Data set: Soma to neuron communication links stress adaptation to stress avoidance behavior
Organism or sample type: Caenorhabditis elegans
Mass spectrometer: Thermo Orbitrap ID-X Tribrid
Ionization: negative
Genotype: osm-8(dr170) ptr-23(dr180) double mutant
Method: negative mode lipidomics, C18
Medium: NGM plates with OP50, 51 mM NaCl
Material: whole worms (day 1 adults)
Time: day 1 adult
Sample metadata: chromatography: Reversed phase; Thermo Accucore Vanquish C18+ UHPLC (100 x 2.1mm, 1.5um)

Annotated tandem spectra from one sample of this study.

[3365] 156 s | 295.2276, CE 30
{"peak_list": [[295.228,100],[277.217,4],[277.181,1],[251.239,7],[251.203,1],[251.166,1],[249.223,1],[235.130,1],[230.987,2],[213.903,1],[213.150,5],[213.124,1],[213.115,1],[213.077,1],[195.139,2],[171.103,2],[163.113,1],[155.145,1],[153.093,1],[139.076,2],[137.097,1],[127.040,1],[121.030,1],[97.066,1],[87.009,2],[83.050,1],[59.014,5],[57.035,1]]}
The ion is C18H31O3-. May be an in-source fragment. Confidence 1.00.
Peak assignments: m/z 295.228 precursor; m/z 277.217 C18H29O2-; m/z 251.239 C17H31O-; m/z 251.166 C15H23O3-; m/z 249.223 C17H29O-; m/z 213.150 C12H21O3-; m/z 195.139 C12H19O2-; m/z 171.103 C9H15O3-; m/z 163.113 C11H15O-; m/z 155.145 C10H19O-; m/z 139.076 C8H11O2-; m/z 137.097 C9H13O-; m/z 127.040 C6H7O3-; m/z 121.030 C7H5O2-; m/z 97.066 C6H9O-; m/z 87.009 C3H3O3-; m/z 83.050 C5H7O-; m/z 59.014 C2H3O2-; m/z 57.035 C3H5O-

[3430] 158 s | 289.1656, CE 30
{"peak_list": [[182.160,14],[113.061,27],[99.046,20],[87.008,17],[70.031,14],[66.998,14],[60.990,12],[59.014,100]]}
The ion is C14H25O6-. Confidence 0.99.
Peak assignments: m/z 113.061 C6H9O2-; m/z 99.046 C5H7O2-; m/z 87.008 C3H3O3-; m/z 59.014 C2H3O2-

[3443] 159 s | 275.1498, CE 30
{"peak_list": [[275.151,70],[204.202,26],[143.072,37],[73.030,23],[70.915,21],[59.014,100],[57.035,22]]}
The ion is C13H23O6-. Confidence 0.98.
Peak assignments: m/z 275.151 precursor; m/z 143.072 C7H11O3-; m/z 73.030 C3H5O2-; m/z 59.014 C2H3O2-; m/z 57.035 C3H5O-

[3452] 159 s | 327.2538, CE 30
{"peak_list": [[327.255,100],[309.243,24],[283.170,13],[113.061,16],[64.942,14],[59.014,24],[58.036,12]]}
The ion is C19H35O4-. Confidence 0.99.
Peak assignments: m/z 327.255 precursor; m/z 309.243 C19H33O3-; m/z 113.061 C6H9O2-; m/z 59.014 C2H3O2-

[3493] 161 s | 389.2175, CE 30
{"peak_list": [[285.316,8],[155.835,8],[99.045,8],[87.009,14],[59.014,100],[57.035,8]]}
The ion is C19H33O8-. Confidence 0.95.
Peak assignments: m/z 99.045 C5H7O2-; m/z 87.009 C3H3O3-; m/z 59.014 C2H3O2-; m/z 57.035 C3H5O-

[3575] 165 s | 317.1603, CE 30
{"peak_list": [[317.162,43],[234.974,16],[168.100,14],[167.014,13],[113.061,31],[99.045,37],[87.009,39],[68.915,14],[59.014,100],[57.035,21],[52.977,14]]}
The ion is C15H25O7-. Confidence 0.92.
Peak assignments: m/z 317.162 precursor; m/z 113.061 C6H9O2-; m/z 99.045 C5H7O2-; m/z 87.009 C3H3O3-; m/z 59.014 C2H3O2-; m/z 57.035 C3H5O-

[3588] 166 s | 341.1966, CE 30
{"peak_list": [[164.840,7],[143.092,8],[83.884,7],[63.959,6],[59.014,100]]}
The ion is C18H29O6-. Confidence 0.92.
Peak assignments: m/z 59.014 C2H3O2-

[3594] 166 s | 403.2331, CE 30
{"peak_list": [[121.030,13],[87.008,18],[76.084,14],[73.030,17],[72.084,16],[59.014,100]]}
The ion is C20H35O8-. Confidence 0.97.
Peak assignments: m/z 121.030 C7H5O2-; m/z 87.008 C3H3O3-; m/z 73.030 C3H5O2-; m/z 59.014 C2H3O2-

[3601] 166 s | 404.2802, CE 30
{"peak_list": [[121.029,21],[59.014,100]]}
The ion is C24H38NO4-. Confidence 0.94.
Peak assignments: m/z 121.029 C7H5O2-; m/z 59.014 C2H3O2-

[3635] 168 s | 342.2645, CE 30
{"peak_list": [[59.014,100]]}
The ion is C19H36NO4-. Confidence 0.96.
Peak assignments: m/z 59.014 C2H3O2-

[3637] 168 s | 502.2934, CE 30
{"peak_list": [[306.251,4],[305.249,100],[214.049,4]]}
lysophosphatidylethanolamine; LPE 20:3; C25H46NO7P; [M-H]-.
Peak assignments: m/z 305.249 C20H33O2-; m/z 214.049 C5H13NO6P-

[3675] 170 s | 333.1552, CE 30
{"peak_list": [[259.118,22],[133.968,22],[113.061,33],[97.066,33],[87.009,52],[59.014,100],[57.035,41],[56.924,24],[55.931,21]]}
Best ion formula, uncertain: C15H25O8-. Confidence 0.74.
Peak assignments: m/z 259.118 C12H19O6-; m/z 113.061 C6H9O2-; m/z 97.066 C6H9O-; m/z 87.009 C3H3O3-; m/z 59.014 C2H3O2-; m/z 57.035 C3H5O-

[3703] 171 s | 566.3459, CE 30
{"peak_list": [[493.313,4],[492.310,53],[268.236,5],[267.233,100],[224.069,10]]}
The ion is C27H53NO9P-. Class: Glycerophospholipids. Confidence 1.00.
Peak assignments: m/z 492.310 C24H47NO7P-; m/z 267.233 C17H31O2-; m/z 224.069 C7H15NO5P-

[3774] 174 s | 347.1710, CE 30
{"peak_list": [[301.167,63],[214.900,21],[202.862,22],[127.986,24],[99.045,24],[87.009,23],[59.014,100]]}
The ion is C16H27O8-. Confidence 0.96.
Peak assignments: m/z 99.045 C5H7O2-; m/z 87.009 C3H3O3-; m/z 59.014 C2H3O2-

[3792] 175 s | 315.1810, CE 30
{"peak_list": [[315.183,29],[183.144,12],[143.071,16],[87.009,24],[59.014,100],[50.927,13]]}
The ion is C16H27O6-. Confidence 0.99.
Peak assignments: m/z 315.183 precursor; m/z 143.071 C7H11O3-; m/z 87.009 C3H3O3-; m/z 59.014 C2H3O2-

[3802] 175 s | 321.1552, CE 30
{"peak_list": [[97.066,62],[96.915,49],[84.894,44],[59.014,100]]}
The ion is C14H25O8-. Confidence 0.91.
Peak assignments: m/z 97.066 C6H9O-; m/z 59.014 C2H3O2-

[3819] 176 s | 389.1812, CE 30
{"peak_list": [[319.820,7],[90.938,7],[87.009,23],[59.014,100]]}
The ion is C18H29O9-. Confidence 0.94.
Peak assignments: m/z 87.009 C3H3O3-; m/z 59.014 C2H3O2-

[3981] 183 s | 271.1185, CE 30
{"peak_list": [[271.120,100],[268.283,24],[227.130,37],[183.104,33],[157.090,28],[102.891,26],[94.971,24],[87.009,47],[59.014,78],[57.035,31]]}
The ion is C13H19O6-. Confidence 0.99.
Peak assignments: m/z 271.120 precursor; m/z 227.130 C12H19O4-; m/z 87.009 C3H3O3-; m/z 59.014 C2H3O2-; m/z 57.035 C3H5O-

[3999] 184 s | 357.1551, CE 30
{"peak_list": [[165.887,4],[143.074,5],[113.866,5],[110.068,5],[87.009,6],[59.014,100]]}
The ion is C17H25O8-. Confidence 0.96.
Peak assignments: m/z 87.009 C3H3O3-; m/z 59.014 C2H3O2-

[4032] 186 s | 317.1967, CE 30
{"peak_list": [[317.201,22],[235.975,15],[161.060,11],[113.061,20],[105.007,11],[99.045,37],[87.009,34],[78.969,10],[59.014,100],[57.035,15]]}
The ion is C16H29O6-. Confidence 0.98.
Peak assignments: m/z 161.060 C10H9O2-; m/z 113.061 C6H9O2-; m/z 99.045 C5H7O2-; m/z 87.009 C3H3O3-; m/z 59.014 C2H3O2-; m/z 57.035 C3H5O-

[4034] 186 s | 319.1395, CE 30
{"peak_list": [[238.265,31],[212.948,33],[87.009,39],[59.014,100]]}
The ion is C14H23O8-. Confidence 0.93.
Peak assignments: m/z 87.009 C3H3O3-; m/z 59.014 C2H3O2-

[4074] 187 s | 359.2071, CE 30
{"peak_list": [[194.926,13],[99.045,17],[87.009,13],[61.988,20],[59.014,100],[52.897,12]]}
The ion is C18H31O7-. Confidence 0.96.
Peak assignments: m/z 99.045 C5H7O2-; m/z 87.009 C3H3O3-; m/z 59.014 C2H3O2-
